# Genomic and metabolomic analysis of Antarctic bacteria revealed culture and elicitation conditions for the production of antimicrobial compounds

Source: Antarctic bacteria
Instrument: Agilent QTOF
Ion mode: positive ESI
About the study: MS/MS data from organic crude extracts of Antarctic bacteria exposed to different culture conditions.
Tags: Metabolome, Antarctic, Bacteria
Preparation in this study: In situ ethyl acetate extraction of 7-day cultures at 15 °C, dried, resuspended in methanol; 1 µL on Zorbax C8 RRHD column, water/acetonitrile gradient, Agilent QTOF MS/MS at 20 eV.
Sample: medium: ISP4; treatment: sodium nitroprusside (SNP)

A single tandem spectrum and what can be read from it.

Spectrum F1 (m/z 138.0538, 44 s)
    65.0392 100.0 C5H5+ (loss of C2H3NO2)
    93.0562 82.4
    78.0330 54.8 C5H4N+ (loss of C2H4O2)
    55.9354 53.1
    79.0393 47.3
    92.0494 45.5 C6H6N+ (loss of CH2O2)
    51.0217 30.6 C4H3+ (loss of C3H5NO2)
    53.0389 29.0 C4H5+ (loss of C3H3NO2)
    66.0333 25.2 C4H4N+ (loss of C3H4O2)
    67.0526 22.8 C5H7+ (loss of C2HNO2)
    52.0323 21.6
    81.9379 20.3
    67.0435 18.6
    68.0469 17.9
    53.0220 16.3
    66.0448 15.3
    77.0245 12.8
    95.0645 11.6
    60.9848 11.2
    80.0491 10.9 C5H6N+ (loss of C2H2O2)
    94.0692 10.9
    84.0796 10.1
    56.9641 8.6
    63.9272 7.4
    75.0082 7.3
    99.9498 6.7
    57.9318 5.3
    52.9474 3.1
-> Tentative: Trigonelline (C7H7NO2, [M+H]+), C[n+]1cccc(C(=O)[O-])c1, or a close isomer.
